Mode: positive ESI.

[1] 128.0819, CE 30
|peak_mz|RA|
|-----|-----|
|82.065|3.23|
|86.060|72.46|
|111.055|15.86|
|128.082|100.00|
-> Composition C5H10N3O+; not identified further. Confidence 1.00. Retention 3.4 min.
Assigned peaks: 86.060: C4H8NO+ | 111.055: C5H7N2O+ | 128.082: C5H10N3O+ precursor

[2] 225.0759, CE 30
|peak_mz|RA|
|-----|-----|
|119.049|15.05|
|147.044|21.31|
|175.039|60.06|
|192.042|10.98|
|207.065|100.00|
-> Neutral formula C11H12O5 ([M+H]+); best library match Sinapic acid, SMILES COc1cc(C=CC(=O)O)cc(OC)c1O. Belongs to Phenylpropanoids and polyketides / Cinnamic acids and derivatives. Retention 3.4 min.
Assigned peaks: 119.049: C8H7O+ | 147.044: C9H7O2+ coumaroyl acylium | 175.039: C10H7O3+ | 192.042: C10H8O4+• | 207.065: C11H11O4+

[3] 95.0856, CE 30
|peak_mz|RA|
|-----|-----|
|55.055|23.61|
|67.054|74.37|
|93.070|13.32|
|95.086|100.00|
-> Composition C7H11+; not identified further. Confidence 1.00. Retention 3.4 min.
Assigned peaks: 55.055: C4H7+ | 67.054: C5H7+ | 95.086: C7H11+ precursor

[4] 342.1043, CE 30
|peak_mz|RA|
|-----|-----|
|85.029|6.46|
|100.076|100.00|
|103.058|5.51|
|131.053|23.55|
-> Ion C12H24NO6S2+, likely [M+H]+ of C12H23NO6S2; structure open. Class: Organooxygen compounds. Confidence 0.98. Retention 3.4 min.
Assigned peaks: 85.029: C4H5O2+ | 100.076: C5H10NO+ | 103.058: C5H11S+ | 131.053: C6H11OS+
Structure candidates for C12H23NO6S2 [M+H]+, most likely first: 4-(methylthio)butyldesulfoglucosinolate, CSCCCCC(=NO)SC1OC(CO)C(O)C(O)C1O, p=0.26 | none of these, p=0.74

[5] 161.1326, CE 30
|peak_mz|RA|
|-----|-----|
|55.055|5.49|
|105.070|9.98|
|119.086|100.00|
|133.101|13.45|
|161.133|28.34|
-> Composition C12H17+; not identified further. Confidence 1.00. Retention 3.5 min.
Assigned peaks: 55.055: C4H7+ | 105.070: C8H9+ | 119.086: C9H11+ | 133.101: C10H13+ | 161.133: C12H17+ precursor

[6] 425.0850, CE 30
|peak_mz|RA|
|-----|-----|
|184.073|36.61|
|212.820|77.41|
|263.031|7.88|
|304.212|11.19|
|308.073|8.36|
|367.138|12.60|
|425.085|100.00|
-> Unassigned. Retention 3.5 min.

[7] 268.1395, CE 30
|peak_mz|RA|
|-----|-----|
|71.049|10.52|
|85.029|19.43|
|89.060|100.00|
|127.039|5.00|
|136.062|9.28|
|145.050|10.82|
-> Composition C10H22NO7+; not identified further. Confidence 1.00. Retention 3.5 min.
Assigned peaks: 71.049: C4H7O+ | 85.029: C4H5O2+ | 89.060: C4H9O2+ | 127.039: C6H7O3+ | 145.050: C6H9O4+

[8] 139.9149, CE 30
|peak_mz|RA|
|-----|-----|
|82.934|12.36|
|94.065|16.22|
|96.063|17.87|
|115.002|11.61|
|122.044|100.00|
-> Not annotated. Retention 3.5 min.

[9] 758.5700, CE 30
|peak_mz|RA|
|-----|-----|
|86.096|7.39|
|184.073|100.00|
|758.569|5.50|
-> PC 34:2, C42H80NO8P, [M+H]+; phosphatidylcholine by its class-specific fragments. Retention 3.6 min.
Assigned peaks: 86.096: C5H12N+ | 184.073: C5H15NO4P+ | 758.569: C42H81NO8P+ precursor

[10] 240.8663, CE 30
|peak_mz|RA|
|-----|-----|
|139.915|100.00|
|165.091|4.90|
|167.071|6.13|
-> Unknown. Retention 3.6 min.

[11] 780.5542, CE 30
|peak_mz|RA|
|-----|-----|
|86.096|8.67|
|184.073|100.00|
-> Fragments are those of a phosphatidylcholine. Mass fits PC 36:5, C44H78NO8P, as [M+H]+. Retention 3.6 min.
Assigned peaks: 86.096: C5H12N+ | 184.073: C5H15NO4P+

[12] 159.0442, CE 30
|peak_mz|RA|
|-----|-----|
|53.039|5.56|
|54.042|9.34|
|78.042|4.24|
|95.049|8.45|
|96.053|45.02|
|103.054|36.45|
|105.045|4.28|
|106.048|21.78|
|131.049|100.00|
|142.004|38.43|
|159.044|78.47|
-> Composition C10H7O2+; not identified further. May be an in-source fragment. Confidence 0.98. Retention 3.6 min.
Assigned peaks: 103.054: C8H7+ | 131.049: C9H7O+ | 159.044: C10H7O2+ precursor

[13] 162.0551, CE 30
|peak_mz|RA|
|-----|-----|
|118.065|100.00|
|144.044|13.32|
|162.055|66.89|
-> Neutral formula C9H7NO2 ([M+H]+); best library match Indole-3-carboxylic acid, SMILES O=C(O)c1c[nH]c2ccccc12. Belongs to Organoheterocyclic compounds > Indoles and derivatives. Retention 3.6 min.
Assigned peaks: 118.065: C8H8N+ | 144.044: C9H6NO+ | 162.055: C9H8NO2+ precursor

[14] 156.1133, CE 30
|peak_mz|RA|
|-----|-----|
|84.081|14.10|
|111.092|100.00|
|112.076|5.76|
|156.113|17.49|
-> Ion C7H14N3O+, likely [M+H]+ of C7H13N3O; structure open. Class: Carboxylic acids and derivatives. Confidence 0.71. Retention 3.6 min.
Assigned peaks: 84.081: C5H10N+ | 111.092: C6H11N2+ | 112.076: C6H10NO+ | 156.113: C7H14N3O+ precursor

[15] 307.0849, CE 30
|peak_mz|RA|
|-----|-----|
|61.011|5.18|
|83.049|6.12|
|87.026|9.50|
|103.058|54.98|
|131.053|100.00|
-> Tentative composition C12H19O7S+. Confidence 0.65. Retention 3.7 min.
Assigned peaks: 61.011: C2H5S+ | 83.049: C5H7O+ | 87.026: C4H7S+ | 103.058: C5H11S+ | 131.053: C6H11OS+

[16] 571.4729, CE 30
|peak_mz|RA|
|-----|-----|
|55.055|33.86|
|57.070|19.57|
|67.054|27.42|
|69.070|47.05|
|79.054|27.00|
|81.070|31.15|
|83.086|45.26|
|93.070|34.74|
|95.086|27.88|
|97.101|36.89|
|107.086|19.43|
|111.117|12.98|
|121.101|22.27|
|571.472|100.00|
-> Composition C37H63O4+; not identified further. Class: Glycerolipids. Confidence 0.99. Retention 3.7 min.
Assigned peaks: 55.055: C4H7+ | 57.070: C4H9+ | 67.054: C5H7+ | 69.070: C5H9+ | 79.054: C6H7+ | 81.070: C6H9+ | 83.086: C6H11+ | 93.070: C7H9+ | 95.086: C7H11+ | 97.101: C7H13+ | 107.086: C8H11+ | 111.117: C8H15+ | 121.101: C9H13+ | 571.472: C37H63O4+ precursor

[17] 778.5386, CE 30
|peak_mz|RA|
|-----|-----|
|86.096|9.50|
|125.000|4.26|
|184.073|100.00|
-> Ion C44H77NO8P+, likely [M+H]+ of C44H76NO8P; structure open. Class: Glycerophospholipids. Confidence 0.97. Retention 3.7 min.
Assigned peaks: 86.096: C5H12N+ | 125.000: C2H6O4P+ | 184.073: C5H15NO4P+

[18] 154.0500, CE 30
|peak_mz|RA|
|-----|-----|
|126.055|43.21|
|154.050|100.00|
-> Ion C7H8NO3+, likely [M+H]+ of C7H7NO3; structure open. Class: Pyridines and derivatives. Confidence 0.99. Retention 3.7 min.
Assigned peaks: 126.055: C6H8NO2+ | 154.050: C7H8NO3+ precursor

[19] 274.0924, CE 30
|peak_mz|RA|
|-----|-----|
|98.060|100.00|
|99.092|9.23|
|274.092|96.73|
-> Ion C11H16NO7+; neutral C11H15NO7, RDBE 5; structure open. Retention 3.7 min.
Assigned peaks: 98.060: C5H8NO+ | 274.092: C11H16NO7+ precursor

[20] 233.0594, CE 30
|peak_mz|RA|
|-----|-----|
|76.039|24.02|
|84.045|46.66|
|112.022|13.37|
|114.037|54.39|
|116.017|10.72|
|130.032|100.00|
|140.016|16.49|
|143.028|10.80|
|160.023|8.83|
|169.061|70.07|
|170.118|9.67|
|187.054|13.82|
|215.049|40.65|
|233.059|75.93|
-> Composition C8H13N2O4S+; not identified further. Class: Carboxylic acids and derivatives. Confidence 0.99. Retention 3.8 min.
Assigned peaks: 76.039: C2H6NO2+ | 84.045: C4H6NO+ | 112.022: C5H6NS+ | 114.037: C5H8NS+ | 116.017: C4H6NOS+ | 130.032: C5H8NOS+ | 140.016: C6H6NOS+ | 143.028: C5H7N2OS+ | 169.061: C7H9N2O3+ | 187.054: C7H11N2O2S+ | 215.049: C8H11N2O3S+ | 233.059: C8H13N2O4S+ precursor

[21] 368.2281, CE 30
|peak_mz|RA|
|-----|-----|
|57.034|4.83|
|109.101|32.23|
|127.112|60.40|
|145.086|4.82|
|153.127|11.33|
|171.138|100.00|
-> Ion C16H34NO8+, likely [M+NH4]+ of C16H30O8; structure open. Confidence 0.96. Retention 3.9 min.
Assigned peaks: 57.034: C3H5O+ | 109.101: C8H13+ | 127.112: C8H15O+ | 145.086: C7H13O3+ | 153.127: C10H17O+ | 171.138: C10H19O2+

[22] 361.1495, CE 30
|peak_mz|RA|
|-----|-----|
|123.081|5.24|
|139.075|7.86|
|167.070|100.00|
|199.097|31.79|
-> Ion C16H25O9+, likely [M+H]+ of C16H24O9; structure open. Confidence 0.97. Retention 3.9 min.
Assigned peaks: 123.081: C8H11O+ | 139.075: C8H11O2+ | 167.070: C9H11O3+ | 199.097: C10H15O4+
Structure candidates for C16H24O9 [M+H]+, most likely first: COC(=O)C1=COC(OC2OC(CO)C(O)C(O)C2O)C2CCCC12 (in silico), p=0.13 | none of these, p=0.87

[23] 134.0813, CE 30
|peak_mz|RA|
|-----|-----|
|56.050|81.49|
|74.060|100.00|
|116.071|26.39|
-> Ion C5H12NO3+, likely [M+H]+ of C5H11NO3; structure open. Class: Carboxylic acids and derivatives. Confidence 0.97. Retention 4.0 min.
Assigned peaks: 56.050: C3H6N+ | 74.060: C3H8NO+ | 116.071: C5H10NO2+
Structure candidates for C5H11NO3 [M+H]+, most likely first: methyl (2S)-2-amino-4-hydroxybutanoate, COC(=O)C(N)CCO (in silico), p=0.13 | methyl (2S,3S)-2-amino-3-hydroxybutanoate, COC(=O)C(N)C(C)O, p=0.05 | none of these, p=0.82

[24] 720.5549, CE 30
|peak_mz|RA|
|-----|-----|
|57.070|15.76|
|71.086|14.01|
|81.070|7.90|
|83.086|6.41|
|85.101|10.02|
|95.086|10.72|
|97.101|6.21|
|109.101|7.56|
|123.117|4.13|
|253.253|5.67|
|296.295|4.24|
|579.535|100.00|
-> PE 34:0, C39H78NO8P, [M+H]+; phosphatidylethanolamine by its class-specific fragments. Retention 4.0 min.
Assigned peaks: 57.070: C4H9+ | 71.086: C5H11+ | 81.070: C6H9+ | 83.086: C6H11+ | 85.101: C6H13+ | 95.086: C7H11+ | 97.101: C7H13+ | 109.101: C8H13+ | 123.117: C9H15+ | 253.253: C17H33O+ | 296.295: C19H38NO+ | 579.535: C37H71O4+

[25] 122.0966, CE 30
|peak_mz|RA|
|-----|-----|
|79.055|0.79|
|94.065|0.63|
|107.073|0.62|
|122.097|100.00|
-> Ion C8H12N+, likely [M+H]+ of C8H11N; structure open. Confidence 0.93. Retention 4.0 min.
Assigned peaks: 79.055: C6H7+ | 94.065: C6H8N+ | 107.073: C7H9N+• | 122.097: C8H12N+ precursor
Structure candidates for C8H11N [M+H]+, most likely first: 5-Ethyl-2-methylpyridine, CCc1ccc(C)nc1, p=0.37 | 4-ethylaniline, CCc1ccc(N)cc1, p=0.09 | 2-Ethyl-5-methylpyridine, CCc1ccc(C)cn1, p=0.05 | none of these, p=0.49

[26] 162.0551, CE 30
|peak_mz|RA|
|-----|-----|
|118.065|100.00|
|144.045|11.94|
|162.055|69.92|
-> Putatively Indole-3-carboxylic acid (C9H7NO2, [M+H]+): O=C(O)c1c[nH]c2ccccc12. Class: Indoles and derivatives. Retention 4.1 min.
Assigned peaks: 118.065: C8H8N+ | 144.045: C9H6NO+ | 162.055: C9H8NO2+ precursor

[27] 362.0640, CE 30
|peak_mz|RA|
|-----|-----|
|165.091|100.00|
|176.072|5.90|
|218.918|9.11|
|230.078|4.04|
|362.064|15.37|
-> Unassigned. Retention 4.1 min.

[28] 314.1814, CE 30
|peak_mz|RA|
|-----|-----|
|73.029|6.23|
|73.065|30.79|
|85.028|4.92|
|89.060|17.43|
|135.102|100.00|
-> Ion C12H28NO8+, likely [M+NH4]+ of C12H24O8; structure open. Class: Organooxygen compounds. Confidence 1.00. Retention 4.1 min.
Assigned peaks: 73.029: C3H5O2+ | 73.065: C4H9O+ | 85.028: C4H5O2+ | 89.060: C4H9O2+ | 135.102: C6H15O3+
Structure candidates for C12H24O8 [M+NH4]+, most likely first: CCOCCOCCOC1OC(CO)C(O)C(O)C1O (in silico), p=0.18 | none of these, p=0.82

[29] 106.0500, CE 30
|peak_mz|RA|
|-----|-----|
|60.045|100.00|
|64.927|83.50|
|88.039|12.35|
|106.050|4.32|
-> Ion C3H8NO3+, likely [M+H]+ of C3H7NO3; structure open. Class: Carboxylic acids and derivatives. Confidence 0.97. Retention 4.1 min.
Assigned peaks: 60.045: C2H6NO+ | 88.039: C3H6NO2+ | 106.050: C3H8NO3+ precursor
Structure candidates for C3H7NO3 [M+H]+, most likely first: SERINE, NC(CO)C(=O)O, p=0.40 | none of these, p=0.60

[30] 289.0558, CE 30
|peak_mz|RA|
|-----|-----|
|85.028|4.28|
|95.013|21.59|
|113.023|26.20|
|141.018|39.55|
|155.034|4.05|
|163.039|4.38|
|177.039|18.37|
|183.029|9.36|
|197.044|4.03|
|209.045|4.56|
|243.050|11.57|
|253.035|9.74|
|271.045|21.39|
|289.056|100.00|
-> Ion C11H13O9+, likely [M+H]+ of C11H12O9; structure open. Confidence 0.72. Retention 4.2 min.
Assigned peaks: 85.028: C4H5O2+ | 95.013: C5H3O2+ | 113.023: C5H5O3+ | 141.018: C6H5O4+ | 155.034: C7H7O4+ | 163.039: C9H7O3+ | 177.039: C6H9O6+ | 183.029: C8H7O5+ | 197.044: C9H9O5+ | 209.045: C10H9O5+ | 243.050: C10H11O7+ | 253.035: C11H9O7+ | 271.045: C11H11O8+ | 289.056: C11H13O9+ precursor

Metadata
Species: Arabidopsis thaliana
MS platform: Thermo Q Exactive HF hybrid Orbitrap
Material: plant tissue
Method: HILIC amide, positive mode
Study: Arabidopsis Nit1 knockout metabolomics
